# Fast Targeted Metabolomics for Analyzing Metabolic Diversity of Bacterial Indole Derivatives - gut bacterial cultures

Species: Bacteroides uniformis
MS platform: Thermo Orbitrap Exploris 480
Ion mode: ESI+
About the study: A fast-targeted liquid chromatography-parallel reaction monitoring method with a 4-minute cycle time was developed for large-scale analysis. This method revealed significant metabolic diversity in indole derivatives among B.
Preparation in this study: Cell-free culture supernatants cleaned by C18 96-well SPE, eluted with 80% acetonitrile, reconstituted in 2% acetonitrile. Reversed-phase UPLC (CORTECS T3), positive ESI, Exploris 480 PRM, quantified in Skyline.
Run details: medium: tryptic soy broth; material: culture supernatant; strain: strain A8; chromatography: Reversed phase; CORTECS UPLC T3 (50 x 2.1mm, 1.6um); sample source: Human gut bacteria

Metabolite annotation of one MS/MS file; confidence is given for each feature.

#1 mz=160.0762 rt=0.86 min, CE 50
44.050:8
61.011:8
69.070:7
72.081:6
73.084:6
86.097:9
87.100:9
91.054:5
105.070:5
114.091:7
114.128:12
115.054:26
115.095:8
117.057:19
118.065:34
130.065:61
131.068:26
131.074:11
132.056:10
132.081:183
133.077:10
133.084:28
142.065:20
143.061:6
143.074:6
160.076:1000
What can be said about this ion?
Ion formula C10H10NO+; adduct and structure open.
Peak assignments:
  m/z 44.050 C2H6N+ (C8H4O lost)
  m/z 115.054 C9H7+ (CH3NO lost)
  m/z 117.057 C8H7N+•
  m/z 118.065 C8H8N+ (C2H2O lost)
  m/z 130.065 C9H8N+ (CH2O lost)
  m/z 132.081 C9H10N+ (CO lost)
  m/z 142.065 C10H8N+ (H2O lost)
  m/z 160.076 C10H10NO+ precursor

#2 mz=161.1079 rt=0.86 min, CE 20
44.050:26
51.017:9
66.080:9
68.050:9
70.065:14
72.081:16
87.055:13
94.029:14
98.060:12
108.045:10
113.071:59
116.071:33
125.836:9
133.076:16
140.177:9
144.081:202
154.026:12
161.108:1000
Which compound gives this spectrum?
Ion formula C10H13N2+; adduct and structure open.
Peak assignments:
  m/z 44.050 C2H6N+ (C8H7N lost)
  m/z 68.050 C4H6N+ (C6H7N lost)
  m/z 70.065 C4H8N+ (C6H5N lost)
  m/z 72.081 C4H10N+ (C6H3N lost)
  m/z 133.076 C8H9N2+ (C2H4 lost)
  m/z 144.081 C10H10N+ (NH3 lost)
  m/z 161.108 C10H13N2+ precursor
Structure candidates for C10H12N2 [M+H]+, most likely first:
  Tryptamine, NCCc1c[nH]c2ccccc12 (16%)
  (2-methyl-3H-indol-5-yl)methanamine, CC1=Nc2ccc(CN)cc2C1 (5%)
  none of these (79%)

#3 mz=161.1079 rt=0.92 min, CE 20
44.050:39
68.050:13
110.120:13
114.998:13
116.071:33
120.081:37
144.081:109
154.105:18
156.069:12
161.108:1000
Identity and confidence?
Ion formula C10H13N2+; adduct and structure open.
Peak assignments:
  m/z 44.050 C2H6N+ (C8H7N lost)
  m/z 68.050 C4H6N+ (C6H7N lost)
  m/z 120.081 C8H10N+ (C2H3N lost)
  m/z 144.081 C10H10N+ (NH3 lost)
  m/z 161.108 C10H13N2+ precursor

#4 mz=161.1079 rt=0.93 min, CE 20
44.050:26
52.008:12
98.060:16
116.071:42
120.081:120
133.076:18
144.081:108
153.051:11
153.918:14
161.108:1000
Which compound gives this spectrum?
Ion formula C10H13N2+; adduct and structure open.
Peak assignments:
  m/z 44.050 C2H6N+ (C8H7N lost)
  m/z 120.081 C8H10N+ (C2H3N lost)
  m/z 133.076 C8H9N2+ (C2H4 lost)
  m/z 144.081 C10H10N+ (NH3 lost)
  m/z 161.108 C10H13N2+ precursor

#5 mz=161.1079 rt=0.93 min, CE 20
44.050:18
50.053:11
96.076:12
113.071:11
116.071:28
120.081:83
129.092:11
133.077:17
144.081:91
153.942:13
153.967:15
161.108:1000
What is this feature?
Ion formula C10H13N2+; adduct and structure open.
Peak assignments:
  m/z 44.050 C2H6N+ (C8H7N lost)
  m/z 120.081 C8H10N+ (C2H3N lost)
  m/z 133.077 C8H9N2+ (C2H4 lost)
  m/z 144.081 C10H10N+ (NH3 lost)
  m/z 161.108 C10H13N2+ precursor

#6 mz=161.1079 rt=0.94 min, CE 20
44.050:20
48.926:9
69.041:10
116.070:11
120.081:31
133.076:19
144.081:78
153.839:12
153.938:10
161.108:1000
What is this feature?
Ion formula C10H13N2+; adduct and structure open.
Peak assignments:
  m/z 44.050 C2H6N+ (C8H7N lost)
  m/z 120.081 C8H10N+ (C2H3N lost)
  m/z 133.076 C8H9N2+ (C2H4 lost)
  m/z 144.081 C10H10N+ (NH3 lost)
  m/z 161.108 C10H13N2+ precursor

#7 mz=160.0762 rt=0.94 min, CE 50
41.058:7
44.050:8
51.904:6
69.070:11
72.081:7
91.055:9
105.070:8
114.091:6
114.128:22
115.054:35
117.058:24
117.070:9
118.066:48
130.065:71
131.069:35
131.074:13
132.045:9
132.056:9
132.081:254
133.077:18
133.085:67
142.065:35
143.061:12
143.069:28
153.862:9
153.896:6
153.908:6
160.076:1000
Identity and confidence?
Ion formula C10H10NO+; adduct and structure open.
Peak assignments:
  m/z 115.054 C9H7+ (CH3NO lost)
  m/z 118.066 C8H8N+ (C2H2O lost)
  m/z 130.065 C9H8N+ (CH2O lost)
  m/z 132.081 C9H10N+ (CO lost)
  m/z 142.065 C10H8N+ (H2O lost)
  m/z 160.076 C10H10NO+ precursor

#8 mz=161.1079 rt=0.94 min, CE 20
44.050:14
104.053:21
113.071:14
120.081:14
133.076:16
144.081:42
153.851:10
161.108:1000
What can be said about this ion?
Ion formula C10H13N2+; adduct and structure open.
Peak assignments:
  m/z 44.050 C2H6N+ (C8H7N lost)
  m/z 120.081 C8H10N+ (C2H3N lost)
  m/z 133.076 C8H9N2+ (C2H4 lost)
  m/z 144.081 C10H10N+ (NH3 lost)
  m/z 161.108 C10H13N2+ precursor

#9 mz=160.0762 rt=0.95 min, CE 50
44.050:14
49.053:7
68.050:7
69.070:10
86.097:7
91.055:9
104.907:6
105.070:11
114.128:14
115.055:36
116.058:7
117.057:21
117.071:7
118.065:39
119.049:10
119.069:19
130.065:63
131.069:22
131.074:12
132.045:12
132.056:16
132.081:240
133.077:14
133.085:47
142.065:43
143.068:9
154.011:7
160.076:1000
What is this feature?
Ion formula C10H10NO+; adduct and structure open.
Peak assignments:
  m/z 44.050 C2H6N+ (C8H4O lost)
  m/z 105.070 C8H9+ (C2HNO lost)
  m/z 115.055 C9H7+ (CH3NO lost)
  m/z 118.065 C8H8N+ (C2H2O lost)
  m/z 119.049 C8H7O+ (C2H3N lost)
  m/z 130.065 C9H8N+ (CH2O lost)
  m/z 132.045 C8H6NO+ (C2H4 lost)
  m/z 132.081 C9H10N+ (CO lost)
  m/z 142.065 C10H8N+ (H2O lost)
  m/z 160.076 C10H10NO+ precursor

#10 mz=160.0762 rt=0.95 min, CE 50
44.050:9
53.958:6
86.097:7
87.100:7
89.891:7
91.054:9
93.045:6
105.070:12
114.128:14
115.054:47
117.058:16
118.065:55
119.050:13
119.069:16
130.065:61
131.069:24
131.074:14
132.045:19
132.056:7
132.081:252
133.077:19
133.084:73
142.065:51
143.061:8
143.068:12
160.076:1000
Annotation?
Ion formula C10H10NO+; adduct and structure open.
Peak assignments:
  m/z 105.070 C8H9+ (C2HNO lost)
  m/z 115.054 C9H7+ (CH3NO lost)
  m/z 118.065 C8H8N+ (C2H2O lost)
  m/z 119.050 C8H7O+ (C2H3N lost)
  m/z 130.065 C9H8N+ (CH2O lost)
  m/z 132.045 C8H6NO+ (C2H4 lost)
  m/z 132.081 C9H10N+ (CO lost)
  m/z 142.065 C10H8N+ (H2O lost)
  m/z 160.076 C10H10NO+ precursor

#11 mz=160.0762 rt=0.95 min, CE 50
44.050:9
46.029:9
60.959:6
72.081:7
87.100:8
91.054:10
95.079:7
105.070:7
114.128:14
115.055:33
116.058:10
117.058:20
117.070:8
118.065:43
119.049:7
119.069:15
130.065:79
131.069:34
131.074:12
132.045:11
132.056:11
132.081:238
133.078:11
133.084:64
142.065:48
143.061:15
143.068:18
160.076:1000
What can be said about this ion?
Ion formula C10H10NO+; adduct and structure open.
Peak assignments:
  m/z 91.054 C7H7+ (C3H3NO lost)
  m/z 115.055 C9H7+ (CH3NO lost)
  m/z 118.065 C8H8N+ (C2H2O lost)
  m/z 130.065 C9H8N+ (CH2O lost)
  m/z 132.045 C8H6NO+ (C2H4 lost)
  m/z 132.081 C9H10N+ (CO lost)
  m/z 142.065 C10H8N+ (H2O lost)
  m/z 160.076 C10H10NO+ precursor

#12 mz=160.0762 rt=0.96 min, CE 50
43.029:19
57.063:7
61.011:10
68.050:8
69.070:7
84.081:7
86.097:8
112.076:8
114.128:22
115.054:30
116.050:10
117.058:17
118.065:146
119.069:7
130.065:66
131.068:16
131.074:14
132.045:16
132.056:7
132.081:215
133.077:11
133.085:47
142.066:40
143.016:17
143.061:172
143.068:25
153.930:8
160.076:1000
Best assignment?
Likely formula C10H9NO ([M+H]+, ion C10H10NO+).
Peak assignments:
  m/z 115.054 C9H7+ (CH3NO lost)
  m/z 116.050 C8H6N+ (C2H4O lost)
  m/z 118.065 C8H8N+ (C2H2O lost)
  m/z 130.065 C9H8N+ (CH2O lost)
  m/z 132.045 C8H6NO+ (C2H4 lost)
  m/z 132.081 C9H10N+ (CO lost)
  m/z 142.066 C10H8N+ (H2O lost)
  m/z 160.076 C10H10NO+ precursor
Structure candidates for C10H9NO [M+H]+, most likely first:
  Indole-3-acetaldehyde, O=CCc1c[nH]c2ccccc12 (47%)
  none of these (53%)

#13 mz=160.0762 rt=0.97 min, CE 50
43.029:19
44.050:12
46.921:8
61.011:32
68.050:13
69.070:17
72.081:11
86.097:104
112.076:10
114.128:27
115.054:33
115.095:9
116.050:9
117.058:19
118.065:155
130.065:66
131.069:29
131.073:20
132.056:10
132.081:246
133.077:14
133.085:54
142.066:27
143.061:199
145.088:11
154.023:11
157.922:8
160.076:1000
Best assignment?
Likely formula C10H9NO ([M+H]+, ion C10H10NO+).
Peak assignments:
  m/z 44.050 C2H6N+ (C8H4O lost)
  m/z 68.050 C4H6N+ (C6H4O lost)
  m/z 115.054 C9H7+ (CH3NO lost)
  m/z 118.065 C8H8N+ (C2H2O lost)
  m/z 130.065 C9H8N+ (CH2O lost)
  m/z 132.081 C9H10N+ (CO lost)
  m/z 142.066 C10H8N+ (H2O lost)
  m/z 160.076 C10H10NO+ precursor
Structure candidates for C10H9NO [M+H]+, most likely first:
  Indole-3-acetaldehyde, O=CCc1c[nH]c2ccccc12 (47%)
  none of these (53%)

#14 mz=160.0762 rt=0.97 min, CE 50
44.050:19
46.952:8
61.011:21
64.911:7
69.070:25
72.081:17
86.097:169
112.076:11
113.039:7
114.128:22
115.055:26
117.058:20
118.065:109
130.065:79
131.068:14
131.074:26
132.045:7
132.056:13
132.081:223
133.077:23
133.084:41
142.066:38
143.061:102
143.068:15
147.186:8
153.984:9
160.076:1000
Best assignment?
Likely formula C10H9NO ([M+H]+, ion C10H10NO+).
Peak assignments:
  m/z 44.050 C2H6N+ (C8H4O lost)
  m/z 115.055 C9H7+ (CH3NO lost)
  m/z 118.065 C8H8N+ (C2H2O lost)
  m/z 130.065 C9H8N+ (CH2O lost)
  m/z 131.074 C9H9N+•
  m/z 132.081 C9H10N+ (CO lost)
  m/z 142.066 C10H8N+ (H2O lost)
  m/z 160.076 C10H10NO+ precursor
Structure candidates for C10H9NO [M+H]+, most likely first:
  Indole-3-acetaldehyde, O=CCc1c[nH]c2ccccc12 (47%)
  none of these (53%)

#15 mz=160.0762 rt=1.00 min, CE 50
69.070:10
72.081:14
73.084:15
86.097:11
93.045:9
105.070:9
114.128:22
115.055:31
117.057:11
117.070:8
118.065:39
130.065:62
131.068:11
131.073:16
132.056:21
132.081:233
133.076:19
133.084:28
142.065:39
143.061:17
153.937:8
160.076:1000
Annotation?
Ion formula C10H10NO+; adduct and structure open.
Peak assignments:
  m/z 115.055 C9H7+ (CH3NO lost)
  m/z 118.065 C8H8N+ (C2H2O lost)
  m/z 130.065 C9H8N+ (CH2O lost)
  m/z 132.081 C9H10N+ (CO lost)
  m/z 142.065 C10H8N+ (H2O lost)
  m/z 160.076 C10H10NO+ precursor

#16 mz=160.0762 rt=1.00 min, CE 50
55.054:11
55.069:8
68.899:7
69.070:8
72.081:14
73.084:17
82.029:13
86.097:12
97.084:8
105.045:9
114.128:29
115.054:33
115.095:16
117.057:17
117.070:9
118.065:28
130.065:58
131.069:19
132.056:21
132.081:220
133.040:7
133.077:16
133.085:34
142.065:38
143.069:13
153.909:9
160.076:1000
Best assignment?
Ion formula C10H10NO+; adduct and structure open.
Peak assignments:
  m/z 55.054 C4H7+ (C6H3NO lost)
  m/z 82.029 C4H4NO+ (C6H6 lost)
  m/z 115.054 C9H7+ (CH3NO lost)
  m/z 117.070 C9H9+ (HNCO lost)
  m/z 118.065 C8H8N+ (C2H2O lost)
  m/z 130.065 C9H8N+ (CH2O lost)
  m/z 132.081 C9H10N+ (CO lost)
  m/z 142.065 C10H8N+ (H2O lost)
  m/z 160.076 C10H10NO+ precursor

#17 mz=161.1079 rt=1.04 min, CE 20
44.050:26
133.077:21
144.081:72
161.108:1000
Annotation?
Likely formula C10H12N2 ([M+H]+, ion C10H13N2+).
Peak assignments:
  m/z 44.050 C2H6N+ (C8H7N lost)
  m/z 133.077 C8H9N2+ (C2H4 lost)
  m/z 144.081 C10H10N+ (NH3 lost)
  m/z 161.108 C10H13N2+ precursor
Structure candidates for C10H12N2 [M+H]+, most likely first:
  Tryptamine, NCCc1c[nH]c2ccccc12 (14%)
  (2-methyl-3H-indol-5-yl)methanamine, CC1=Nc2ccc(CN)cc2C1 (7%)
  Anatabine, C1=CCC(c2cccnc2)NC1 (6%)
  NC1c2cnccc2CC12CC2 (6%)
  none of these (67%)

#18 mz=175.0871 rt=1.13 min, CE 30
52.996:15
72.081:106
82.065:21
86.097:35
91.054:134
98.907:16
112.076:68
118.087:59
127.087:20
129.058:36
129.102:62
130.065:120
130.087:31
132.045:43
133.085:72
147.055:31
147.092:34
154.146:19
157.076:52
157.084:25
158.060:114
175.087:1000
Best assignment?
Best ion formula, uncertain: C10H11N2O+.
Peak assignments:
  m/z 82.065 C5H8N+ (C5H3NO lost)
  m/z 91.054 C7H7+ (C3H4N2O lost)
  m/z 129.058 C9H7N+•
  m/z 130.065 C9H8N+ (CH3NO lost)
  m/z 132.045 C8H6NO+ (C2H5N lost)
  m/z 147.055 C8H7N2O+ (C2H4 lost)
  m/z 147.092 C9H11N2+ (CO lost)
  m/z 157.076 C10H9N2+ (H2O lost)
  m/z 158.060 C10H8NO+ (NH3 lost)
  m/z 175.087 C10H11N2O+ precursor

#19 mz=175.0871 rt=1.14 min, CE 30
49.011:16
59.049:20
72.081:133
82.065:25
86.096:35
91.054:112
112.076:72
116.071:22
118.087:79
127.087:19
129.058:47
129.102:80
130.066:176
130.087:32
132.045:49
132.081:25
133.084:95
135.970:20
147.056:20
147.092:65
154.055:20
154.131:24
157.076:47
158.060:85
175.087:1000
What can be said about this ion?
Ion formula C10H11N2O+; adduct and structure open.
Peak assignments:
  m/z 59.049 C3H7O+ (C7H4N2 lost)
  m/z 82.065 C5H8N+ (C5H3NO lost)
  m/z 91.054 C7H7+ (C3H4N2O lost)
  m/z 129.058 C9H7N+•
  m/z 130.066 C9H8N+ (CH3NO lost)
  m/z 132.045 C8H6NO+ (C2H5N lost)
  m/z 132.081 C9H10N+ (HNCO lost)
  m/z 147.056 C8H7N2O+ (C2H4 lost)
  m/z 147.092 C9H11N2+ (CO lost)
  m/z 157.076 C10H9N2+ (H2O lost)
  m/z 158.060 C10H8NO+ (NH3 lost)
  m/z 175.087 C10H11N2O+ precursor

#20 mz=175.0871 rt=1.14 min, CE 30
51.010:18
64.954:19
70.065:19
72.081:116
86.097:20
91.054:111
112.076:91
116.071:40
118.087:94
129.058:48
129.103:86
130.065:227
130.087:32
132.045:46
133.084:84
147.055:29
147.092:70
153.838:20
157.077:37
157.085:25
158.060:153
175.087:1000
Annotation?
Best ion formula, uncertain: C10H11N2O+.
Peak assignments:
  m/z 70.065 C4H8N+ (C6H3NO lost)
  m/z 91.054 C7H7+ (C3H4N2O lost)
  m/z 129.058 C9H7N+•
  m/z 130.065 C9H8N+ (CH3NO lost)
  m/z 132.045 C8H6NO+ (C2H5N lost)
  m/z 147.055 C8H7N2O+ (C2H4 lost)
  m/z 147.092 C9H11N2+ (CO lost)
  m/z 157.077 C10H9N2+ (H2O lost)
  m/z 158.060 C10H8NO+ (NH3 lost)
  m/z 175.087 C10H11N2O+ precursor

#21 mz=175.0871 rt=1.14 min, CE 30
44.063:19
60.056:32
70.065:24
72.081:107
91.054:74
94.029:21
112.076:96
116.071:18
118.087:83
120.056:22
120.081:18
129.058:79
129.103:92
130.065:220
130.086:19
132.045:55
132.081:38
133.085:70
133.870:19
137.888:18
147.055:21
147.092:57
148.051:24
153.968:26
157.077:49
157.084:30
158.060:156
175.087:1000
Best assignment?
Best ion formula, uncertain: C10H11N2O+.
Peak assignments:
  m/z 70.065 C4H8N+ (C6H3NO lost)
  m/z 91.054 C7H7+ (C3H4N2O lost)
  m/z 94.029 C5H4NO+ (C5H7N lost)
  m/z 120.081 C8H10N+ (C2HNO lost)
  m/z 129.058 C9H7N+•
  m/z 130.065 C9H8N+ (CH3NO lost)
  m/z 132.045 C8H6NO+ (C2H5N lost)
  m/z 132.081 C9H10N+ (HNCO lost)
  m/z 147.055 C8H7N2O+ (C2H4 lost)
  m/z 147.092 C9H11N2+ (CO lost)
  m/z 157.077 C10H9N2+ (H2O lost)
  m/z 158.060 C10H8NO+ (NH3 lost)
  m/z 175.087 C10H11N2O+ precursor

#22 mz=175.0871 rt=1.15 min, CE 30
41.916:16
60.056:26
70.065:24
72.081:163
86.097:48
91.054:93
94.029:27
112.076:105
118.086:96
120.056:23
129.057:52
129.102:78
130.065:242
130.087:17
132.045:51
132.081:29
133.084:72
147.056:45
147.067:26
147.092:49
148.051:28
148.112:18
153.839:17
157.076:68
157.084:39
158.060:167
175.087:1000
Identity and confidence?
Best ion formula, uncertain: C10H11N2O+.
Peak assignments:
  m/z 70.065 C4H8N+ (C6H3NO lost)
  m/z 91.054 C7H7+ (C3H4N2O lost)
  m/z 94.029 C5H4NO+ (C5H7N lost)
  m/z 129.057 C9H7N+•
  m/z 130.065 C9H8N+ (CH3NO lost)
  m/z 132.045 C8H6NO+ (C2H5N lost)
  m/z 132.081 C9H10N+ (HNCO lost)
  m/z 147.056 C8H7N2O+ (C2H4 lost)
  m/z 147.092 C9H11N2+ (CO lost)
  m/z 157.076 C10H9N2+ (H2O lost)
  m/z 158.060 C10H8NO+ (NH3 lost)
  m/z 175.087 C10H11N2O+ precursor
